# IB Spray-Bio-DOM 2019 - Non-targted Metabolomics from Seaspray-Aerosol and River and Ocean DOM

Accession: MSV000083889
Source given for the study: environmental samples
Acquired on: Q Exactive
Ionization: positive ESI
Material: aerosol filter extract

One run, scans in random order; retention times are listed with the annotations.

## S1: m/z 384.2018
LARGE | 99.081 [C6H11O+] 107.086 [C8H11+] 109.101 [C8H13+] 125.096 [C8H13O+] 153.091 [C9H13O2+] 163.076 [C10H11O2+] 187.076 [C12H11O2+] 205.086 [C12H13O3+] 233.081 251.092 [C13H15O5+] 289.144 [C17H21O4+] 321.241 331.155 [C19H23O5+] 349.165 [C19H25O6+]
Which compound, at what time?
C19H30NO7+; most likely C19H26O7 as [M+NH4]+. No structure assigned. It comes off at 553 s.

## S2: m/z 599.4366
LARGE | 117.091 [C6H13O2+] 175.133 [C9H19O3+]
SMALL | 99.081 [C6H11O+] 115.075 [C6H11O2+] 233.175 [C12H25O4+]
Which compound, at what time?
PPG (10), CC(O)COC(C)COC(C)COC(C)COC(C)COC(C)COC(C)COC(C)COC(C)COC(C)CO or a close isomer (C30H62O11, [M+H]+). It comes off at 541 s.
Possible structures for C30H62O11 [M+H]+ (probability): PPG (10), CC(O)COC(C)COC(C)COC(C)COC(C)COC(C)COC(C)COC(C)COC(C)COC(C)CO, p=0.49 | CC(O)COC(C)COC(C)COC(C)COC(C)COCC(C)OCC(C)OCC(C)OCC(C)OCC(C)O, p=0.09 | none of these, p=0.42

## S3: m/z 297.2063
LARGE | 81.070 [C6H9+] 93.070 [C7H9+] 95.049 [C6H7O+] 95.086 [C7H11+] 97.065 [C6H9O+] 99.081 [C6H11O+] 107.086 [C8H11+] 109.101 [C8H13+] 119.086 [C9H11+] 121.101 151.112 [C10H15O+] 247.170 [C16H23O2+] 261.185 [C17H25O2+] 279.196 [C17H27O3+]
Identity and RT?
Composition C17H29O4+; not identified further. It comes off at 529 s.

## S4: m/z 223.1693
LARGE | 81.070 [C6H9+] 93.070 [C7H9+] 95.086 [C7H11+] 107.086 [C8H11+] 109.101 [C8H13+] 121.101 123.080 145.101 [C11H13+] 147.117 [C11H15+] 163.112 [C11H15O+] 163.148 [C12H19+] 187.148 [C14H19+] 205.159 [C14H21O+] 223.169 [C14H23O2+ precursor]
What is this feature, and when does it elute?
Composition C14H23O2+; not identified further. It comes off at 548 s.

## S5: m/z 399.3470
LARGE | 81.070 [C6H9+] 83.086 [C6H11+] 93.070 [C7H9+] 95.086 [C7H11+] 97.101 [C7H13+] 107.086 [C8H11+] 109.101 [C8H13+] 121.101 123.117 [C9H15+] 125.096 135.117 [C10H15+] 149.133 [C11H17+] 345.315 [C24H41O+] 363.326 [C24H43O2+]
Identity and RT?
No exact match. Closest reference: 8-hydroxy-8-(3-octyloxiran-2-yl)octanoic acid, CCCCCCCCC1OC1C(O)CCCCCCC(=O)O ([M+H]+ 315.2530), shifted by +84.0939 (+C6H12). Likely C24H46O4, observed as [M+H]+. The link is tentative. It comes off at 526 s.

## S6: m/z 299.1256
LARGE | 155.086 [C12H11+] 253.159 299.126 [C16H20NaO4+ precursor]
SMALL | 81.070 [C6H9+] 93.070 [C7H9+] 95.086 [C7H11+] 107.086 [C8H11+] 109.101 [C8H13+] 123.117 [C9H15+] 133.101 211.148 221.154 235.169 263.165
Annotation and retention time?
Composition C16H20NaO4+; not identified further. This ion alone may not settle the call. It comes off at 484 s.

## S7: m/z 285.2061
LARGE | 81.070 [C6H9+] 95.049 [C6H7O+] 95.086 [C7H11+] 240.232 249.185 [C16H25O2+] 267.196 [C16H27O3+]
SMALL | 93.070 [C7H9+] 97.065 [C6H9O+] 107.086 [C8H11+] 109.101 [C8H13+] 121.101 133.101 147.117 [C11H15+] 207.174 [C14H23O+]
Annotation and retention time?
Composition C16H29O4+; not identified further. It comes off at 547 s.

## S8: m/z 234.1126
LARGE | 135.081 147.081 [C10H11O+] 161.096 [C11H13O+] 173.096 [C12H13O+] 234.111 [C13H16NO3+ precursor]
SMALL | 91.054 [C7H7+] 100.039 [C4H6NO2+] 105.070 [C8H9+] 107.049 [C7H7O+] 117.070 [C9H9+] 119.086 [C9H11+] 145.065 [C10H9O+] 145.101 [C11H13+] 155.086 [C12H11+]
What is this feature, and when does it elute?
C13H16NO3+; most likely C13H15NO3 as [M+H]+. No structure assigned. It comes off at 494 s.

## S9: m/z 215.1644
LARGE | 81.070 [C6H9+] 83.086 [C6H11+] 95.086 [C7H11+] 109.101 [C8H13+] 121.101 151.148 161.133 [C12H17+] 215.164 [C12H23O3+ precursor]
SMALL | 93.070 [C7H9+] 97.065 [C6H9O+] 97.101 [C7H13+] 105.070 [C8H9+] 119.086 [C9H11+] 133.101
What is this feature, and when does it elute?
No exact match. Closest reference: 3-Hydroxydecanoic acid, CCCCCCCC(O)CC(=O)O ([M+H]+ 189.1485), shifted by +26.0157 (+C2H2). That gives C12H22O3 ([M+H]+). Most simply C2H2 more (two carbons and a double bond), position undetermined. Treat the relationship as a lead only. It comes off at 495 s.

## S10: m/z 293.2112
LARGE | 81.070 [C6H9+] 91.054 [C7H7+] 93.070 [C7H9+] 95.086 [C7H11+] 107.086 [C8H11+] 109.101 [C8H13+] 119.086 [C9H11+] 121.101 133.101 135.117 [C10H15+] 147.117 [C11H15+] 257.190 [C18H25O+] 275.201 [C18H27O2+] 293.210 [C18H29O3+ precursor]
Identity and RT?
Composition C18H29O3+; not identified further. Class: Fatty Acyls. It comes off at 553 s.

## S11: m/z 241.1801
LARGE | 81.070 [C6H9+] 93.070 [C7H9+] 95.049 [C6H7O+] 95.086 [C7H11+] 107.086 [C8H11+] 109.101 [C8H13+] 121.101 123.081 133.101 177.164 187.148 [C14H19+] 205.159 [C14H21O+] 223.169 [C14H23O2+] 241.180 [C14H25O3+ precursor]
Which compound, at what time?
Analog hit: FA 18:2;O3 | [M+H-H2O]+ | delta -70.0419 | -C4H6O. That gives C14H25O3+. The scaffold is a hypothesis. It comes off at 556 s.

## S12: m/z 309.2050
LARGE | 123.080 291.195 [C18H27O3+] 309.204 [C18H29O4+ precursor]
SMALL | 81.070 [C6H9+] 93.070 [C7H9+] 95.049 [C6H7O+] 95.086 [C7H11+] 107.086 [C8H11+] 109.065 [C7H9O+] 109.101 [C8H13+] 119.086 [C9H11+] 121.101 245.190 [C17H25O+] 273.185 [C18H25O2+]
Annotation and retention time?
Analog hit: FA 18:2;O3 | [M+H-2H2O]+ | delta +15.9949 | +O. Ion formula C18H29O4+. The formula is firmer than the structure. It comes off at 514 s.

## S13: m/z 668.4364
LARGE | 88.039 [C3H6NO2+] 668.438 [C36H62NO10+ precursor]
SMALL | 93.070 [C7H9+] 107.086 [C8H11+] 111.081 [C7H11O+] 119.085 [C9H11+] 121.101 133.101 155.107 [C9H15O2+] 175.148 [C13H19+] 279.094 280.191 [C16H26NO3+] 298.202 [C16H28NO4+] 650.427 [C36H60NO9+]
What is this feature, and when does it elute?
Composition C36H62NO10+; not identified further. It comes off at 507 s.

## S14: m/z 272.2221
LARGE | 208.206 [C14H26N+] 254.212 [C15H28NO2+]
SMALL | 81.070 [C6H9+] 83.086 [C6H11+] 95.086 [C7H11+] 109.101 [C8H13+] 121.101 135.117 [C10H15+] 138.128 [C9H16N+] 152.143 [C10H18N+] 166.159 [C11H20N+] 191.179 [C14H23+] 236.201 [C15H26NO+] 237.185 [C15H25O2+]
Annotation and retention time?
C15H30NO3+; most likely C15H29NO3 as [M+H]+. No structure assigned. It comes off at 531 s.
Possible structures for C15H29NO3 [M+H]+ (probability): 15-amino-15-oxopentadecanoic acid, NC(=O)CCCCCCCCCCCCCC(=O)O (in silico), p=0.16 | none of these, p=0.84

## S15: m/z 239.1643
LARGE | 81.070 [C6H9+] 93.070 [C7H9+] 95.086 [C7H11+] 107.086 [C8H11+] 109.101 [C8H13+] 119.086 [C9H11+] 121.101 123.080 133.101 137.096 [C9H13O+] 175.148 [C13H19+] 193.159 [C13H21O+] 221.154 [C14H21O2+] 239.164 [C14H23O3+ precursor]
Annotation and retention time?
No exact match. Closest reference: 5-hydroxyculmorin, CC1(C)C(O)CCC2(C)C3C(O)CC2(C)C(O)C31 ([M+H-H2O]+ 237.1849), shifted by +1.9793 (+O -CH2). That gives C14H23O3+. Treat the relationship as a lead only. It comes off at 518 s.

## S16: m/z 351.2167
LARGE | 95.086 [C7H11+] 107.086 [C8H11+] 109.101 [C8H13+] 121.101 167.107 [C10H15O2+] 243.211 [C18H27+] 287.201 [C19H27O2+] 333.206 [C20H29O4+] 351.215 [C20H31O5+ precursor]
SMALL | 81.070 [C6H9+] 139.112 [C9H15O+] 149.096 [C10H13O+] 305.211 [C19H29O3+] 315.195 [C20H27O3+]
What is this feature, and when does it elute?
C20H31O5+; most likely C20H30O5 as [M+H]+. No structure assigned. It comes off at 529 s.

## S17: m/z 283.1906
LARGE | 81.070 [C6H9+] 93.070 [C7H9+] 95.086 [C7H11+] 99.044 [C5H7O2+] 107.086 [C8H11+] 109.101 [C8H13+] 111.044 [C6H7O2+] 119.086 [C9H11+] 121.101 133.101 135.117 [C10H15+] 219.174 [C15H23O+] 247.169 [C16H23O2+] 265.180 [C16H25O3+]
What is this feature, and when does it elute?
Composition C16H27O4+; not identified further. It comes off at 530 s.

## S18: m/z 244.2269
LARGE | 81.070 [C6H9+] 83.086 [C6H11+] 93.070 [C7H9+] 95.086 [C7H11+] 97.065 [C6H9O+] 97.101 [C7H13+] 107.086 [C8H11+] 109.101 [C8H13+] 121.101 135.117 149.133 [C11H17+] 191.179 [C14H23+] 209.190 [C14H25O+] 226.217 [C14H28NO+]
What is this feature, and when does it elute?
Composition C14H30NO2+; not identified further. It comes off at 504 s.

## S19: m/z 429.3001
LARGE | 81.070 [C6H9+] 93.070 [C7H9+] 95.086 [C7H11+] 97.065 [C6H9O+] 107.086 [C8H11+] 109.065 [C7H9O+] 109.101 [C8H13+] 119.085 [C9H11+] 121.101 133.101 157.101 [C12H13+] 159.117 [C12H15+] 239.143 [C17H19O+] 393.280 [C27H37O2+]
Annotation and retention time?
Composition C27H41O4+; not identified further. It comes off at 495 s.

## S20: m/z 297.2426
LARGE | 81.070 [C6H9+] 85.101 [C6H13+] 93.070 [C7H9+] 95.086 [C7H11+] 107.086 [C8H11+] 109.101 [C8H13+] 113.096 [C7H13O+] 121.101 123.117 [C9H15+] 133.101 135.117 [C10H15+] 261.185 279.196 279.232 [C18H31O2+]
Which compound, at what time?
Composition C18H33O3+; not identified further. It comes off at 534 s.

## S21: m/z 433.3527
LARGE | 81.070 [C6H9+] 83.086 [C6H11+] 93.070 [C7H9+] 95.086 [C7H11+] 97.101 [C7H13+] 107.086 [C8H11+] 109.101 [C8H13+] 121.101 123.117 [C9H15+] 135.117 [C10H15+] 149.133 [C11H17+] 361.310 [C24H41O2+] 379.321 [C24H43O3+]
SMALL | 343.300 [C24H39O+]
Identity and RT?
C24H49O6+; most likely C24H48O6 as [M+H]+. No structure assigned. Class: Fatty Acyls. It comes off at 492 s.

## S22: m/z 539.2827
LARGE | 303.193 [C17H28NaO3+] 321.204 [C17H30NaO4+] 521.272 [C26H42NaO9+] 539.283 [C26H44NaO10+ precursor]
SMALL | 195.099 [C9H16NaO3+] 241.068 [C9H14NaO6+] 259.167 [C15H24NaO2+] 305.137 [C15H22NaO5+] 387.251 [C22H36NaO4+] 395.168 [C18H28NaO8+] 413.230 431.241 [C23H36NaO6+] 449.251 [C23H38NaO7+] 503.261
Which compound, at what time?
C26H44NaO10+; most likely C26H44O10 as [M+Na]+. No structure assigned. It comes off at 542 s.

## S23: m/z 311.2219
LARGE | 81.070 [C6H9+] 93.070 [C7H9+] 95.086 [C7H11+] 107.086 [C8H11+] 109.101 [C8H13+] 119.086 [C9H11+] 121.101 135.117 [C10H15+] 137.096 [C9H13O+] 209.117 [C12H17O3+] 237.112 275.201 [C18H27O2+] 293.211 [C18H29O3+] 311.220 [C18H31O4+ precursor]
What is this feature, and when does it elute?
Composition C18H31O4+; not identified further. It comes off at 556 s.

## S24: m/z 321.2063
LARGE | 95.086 [C7H11+] 151.075 [C9H11O2+] 171.138 [C10H19O2+] 257.190 [C18H25O+] 303.196 [C19H27O3+] 321.205 [C19H29O4+ precursor]
SMALL | 81.070 [C6H9+] 107.086 [C8H11+] 109.101 [C8H13+] 119.086 [C9H11+] 123.080 207.138 [C13H19O2+] 275.201 [C18H27O2+] 285.185 [C19H25O2+]
What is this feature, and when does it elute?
Composition C19H29O4+; not identified further. It comes off at 522 s.

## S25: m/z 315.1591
LARGE | 187.075 [C12H11O2+] 315.159 [C19H23O4+ precursor]
SMALL | 199.075 [C13H11O2+] 213.091 [C14H13O2+] 227.143 [C16H19O+] 269.154 [C18H21O2+]
Annotation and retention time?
Composition C19H23O4+; not identified further. Class: Prenol lipids. It comes off at 502 s.
